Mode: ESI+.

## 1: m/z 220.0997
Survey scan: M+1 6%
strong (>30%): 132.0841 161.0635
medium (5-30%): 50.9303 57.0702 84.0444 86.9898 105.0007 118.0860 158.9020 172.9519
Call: Ion formula probably C9H18NO3S+. Estimated probability 0.76. It comes off at 564 s. CE 40.

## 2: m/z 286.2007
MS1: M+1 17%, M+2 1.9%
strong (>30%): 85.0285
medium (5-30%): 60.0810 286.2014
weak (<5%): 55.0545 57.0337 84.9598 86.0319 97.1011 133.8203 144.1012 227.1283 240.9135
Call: Peaks explained: 227.1283 C12H19O4+, 85.0285 C4H5O2+, 60.0810 C3H10N+. The ion is C15H28NO4+. Estimated probability 1.00. It comes off at 588 s. CE 40.

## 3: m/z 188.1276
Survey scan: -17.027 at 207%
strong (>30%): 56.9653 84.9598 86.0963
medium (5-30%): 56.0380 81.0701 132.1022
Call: C9H18NO3+; most likely C9H17NO3 as [M+H]+. No structure assigned. Estimated probability 0.93. It comes off at 525 s. CE 40.
Ranked candidates for C9H17NO3 [M+H]+: 4-methyl-2-(propanoylamino)pentanoic acid, CCC(=O)NC(CC(C)C)C(=O)O: 0.13; not listed: 0.87

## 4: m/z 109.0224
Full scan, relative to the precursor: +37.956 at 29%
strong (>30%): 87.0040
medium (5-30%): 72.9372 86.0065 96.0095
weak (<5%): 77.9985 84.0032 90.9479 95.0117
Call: No annotation. It comes off at 522 s. CE 40.

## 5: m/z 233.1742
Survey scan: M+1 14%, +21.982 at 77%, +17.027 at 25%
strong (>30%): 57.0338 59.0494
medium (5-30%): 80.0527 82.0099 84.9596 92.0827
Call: The ion is C12H25O4+. Estimated probability 0.98. It comes off at 582 s. CE 40.
Ranked candidates: C=CCOCC(C)OCC(C)OCC(C)O as [M+H]+: 0.05; Tetrapropylene glycol, CC(O)COC(C)COC(C)COC(C)CO as [M+H-H2O]+: 0.05; not listed: 0.90

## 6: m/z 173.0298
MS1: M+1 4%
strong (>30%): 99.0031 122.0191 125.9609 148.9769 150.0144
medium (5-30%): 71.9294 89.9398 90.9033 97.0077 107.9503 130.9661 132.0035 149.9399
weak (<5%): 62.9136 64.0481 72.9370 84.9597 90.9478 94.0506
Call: No annotation. It comes off at 536 s. CE 40.

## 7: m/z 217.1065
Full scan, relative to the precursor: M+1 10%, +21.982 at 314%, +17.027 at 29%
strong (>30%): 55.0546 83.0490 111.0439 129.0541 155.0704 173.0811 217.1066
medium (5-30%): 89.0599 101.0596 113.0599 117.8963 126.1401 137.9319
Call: Peaks explained: 155.0704 C8H11O3+, 111.0439 C6H7O2+. The ion is C10H17O5+. Estimated probability 0.90. It comes off at 536 s. CE 40.

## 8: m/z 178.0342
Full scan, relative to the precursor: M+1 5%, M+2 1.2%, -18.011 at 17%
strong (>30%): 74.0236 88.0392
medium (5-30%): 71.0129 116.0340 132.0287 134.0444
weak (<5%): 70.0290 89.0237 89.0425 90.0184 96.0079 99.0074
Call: The ion is C5H8NO6+. Estimated probability 1.00. It comes off at 512 s. CE 40.

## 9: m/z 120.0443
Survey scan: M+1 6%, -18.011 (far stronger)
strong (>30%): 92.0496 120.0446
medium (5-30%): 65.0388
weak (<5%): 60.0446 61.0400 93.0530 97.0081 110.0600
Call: The ion is C7H6NO+. Estimated probability 1.00. It comes off at 518 s. CE 40.

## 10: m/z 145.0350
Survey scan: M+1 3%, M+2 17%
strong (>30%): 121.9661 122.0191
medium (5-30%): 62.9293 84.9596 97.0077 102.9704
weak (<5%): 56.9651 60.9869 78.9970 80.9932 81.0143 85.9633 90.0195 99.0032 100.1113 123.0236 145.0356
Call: Unassigned. It comes off at 539 s. CE 40.

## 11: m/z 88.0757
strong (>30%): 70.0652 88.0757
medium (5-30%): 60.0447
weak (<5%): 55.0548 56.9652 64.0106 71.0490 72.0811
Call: C4H10NO+; most likely C4H9NO as [M+H]+. No structure assigned. Estimated probability 0.82. It comes off at 548 s. CE 40.
Ranked candidates for C4H9NO [M+H]+: 3-aminobut-3-en-2-ol, C=C(N)C(C)O: 0.12; 1-aminobut-3-en-1-ol, C=CCC(N)O: 0.04; 2-methylazetidin-2-ol, CC1(O)CCN1: 0.04; not listed: 0.80

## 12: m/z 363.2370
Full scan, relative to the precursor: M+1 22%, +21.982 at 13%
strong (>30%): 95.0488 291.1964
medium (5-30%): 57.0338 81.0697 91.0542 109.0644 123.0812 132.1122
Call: C18H35O7+; most likely C18H34O7 as [M+H]+. No structure assigned. Estimated probability 0.90. It comes off at 520 s. CE 40.

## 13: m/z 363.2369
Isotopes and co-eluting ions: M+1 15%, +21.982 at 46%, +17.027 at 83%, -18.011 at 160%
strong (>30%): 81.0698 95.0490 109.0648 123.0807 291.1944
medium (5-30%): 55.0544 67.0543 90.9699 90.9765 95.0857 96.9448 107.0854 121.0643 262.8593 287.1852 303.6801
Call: Ion formula probably C18H35O7+. Estimated probability 0.55. It comes off at 541 s. CE 40.

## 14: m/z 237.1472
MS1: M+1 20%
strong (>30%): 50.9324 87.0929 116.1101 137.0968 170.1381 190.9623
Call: No confident match or formula. It comes off at 548 s. CE 40.

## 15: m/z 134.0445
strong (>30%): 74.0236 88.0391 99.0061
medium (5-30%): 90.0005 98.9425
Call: The ion is C4H8NO4+. Estimated probability 1.00. It comes off at 514 s. CE 40.
Ranked candidates for C4H7NO4 [M+H]+: Aspartic acid, NC(CC(=O)O)C(=O)O: 0.14; not listed: 0.86

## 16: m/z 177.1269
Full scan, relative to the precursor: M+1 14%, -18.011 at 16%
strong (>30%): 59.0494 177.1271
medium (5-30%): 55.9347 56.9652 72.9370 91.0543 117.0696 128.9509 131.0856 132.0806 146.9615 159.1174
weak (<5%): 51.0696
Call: Assigned ions: 131.0856 C10H11+, 59.0494 C3H7O+. The ion is C12H17O+. Estimated probability 0.96. It comes off at 550 s. CE 40.

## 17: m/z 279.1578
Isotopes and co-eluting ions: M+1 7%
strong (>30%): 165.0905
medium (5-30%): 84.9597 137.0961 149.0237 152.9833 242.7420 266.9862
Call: C16H23O4+; most likely C16H22O4 as [M+H]+. No structure assigned. Estimated probability 0.94. It comes off at 546 s. CE 40.
Ranked candidates for C16H22O4 [M+H]+: alpha-Cehc, Cc1c(C)c2c(c(C)c1O)CCC(C)(CCC(=O)O)O2: 0.49; Cc1c(C)c2c(c(C)c1O)CC(CCC(=O)O)C(C)O2: 0.08; alpha-tocopheronolactone, Cc1c(C)c(O)c(CCC2(C)CCC(=O)O2)c(C)c1O: 0.06; Cc1c(C)c2c(c(C)c1O)CC(CC(=O)O)C(C)(C)O2: 0.04; not listed: 0.33

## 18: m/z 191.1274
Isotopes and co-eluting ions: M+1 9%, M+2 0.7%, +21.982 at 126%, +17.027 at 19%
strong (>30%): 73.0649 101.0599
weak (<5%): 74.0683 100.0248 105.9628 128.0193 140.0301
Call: Assigned ions: 101.0599 C5H9O2+, 73.0649 C4H9O+. C9H19O4+; most likely C9H18O4 as [M+H]+. No structure assigned. Estimated probability 0.97. It comes off at 565 s. CE 40.
Ranked candidates for C9H18O4 [M+H]+: 1-(1-methoxypropan-2-yloxy)propan-2-yl acetate, COCC(C)OCC(C)OC(C)=O: 0.43; 2-(1-methoxypropan-2-yloxy)propyl acetate, COCC(C)OC(C)COC(C)=O: 0.06; 2-(2-methoxypropoxy)propyl acetate, COC(C)COC(C)COC(C)=O: 0.04; not listed: 0.47

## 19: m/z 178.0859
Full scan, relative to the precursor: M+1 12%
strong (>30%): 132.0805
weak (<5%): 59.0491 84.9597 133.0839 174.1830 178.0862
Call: The ion is C10H12NO2+. Estimated probability 0.99. It comes off at 546 s. CE 40.

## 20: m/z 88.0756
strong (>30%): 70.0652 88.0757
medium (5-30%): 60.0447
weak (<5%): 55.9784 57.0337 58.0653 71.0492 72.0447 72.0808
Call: C4H10NO+; most likely C4H9NO as [M+H]+. No structure assigned. Estimated probability 0.82. It comes off at 572 s. CE 40.
Ranked candidates for C4H9NO [M+H]+: 3-aminobut-3-en-2-ol, C=C(N)C(C)O: 0.12; 1-aminobut-3-en-1-ol, C=CCC(N)O: 0.04; 2-methylazetidin-2-ol, CC1(O)CCN1: 0.04; not listed: 0.80

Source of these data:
Species: Canis lupus familiaris
MS platform: Thermo Q Exactive Orbitrap
Run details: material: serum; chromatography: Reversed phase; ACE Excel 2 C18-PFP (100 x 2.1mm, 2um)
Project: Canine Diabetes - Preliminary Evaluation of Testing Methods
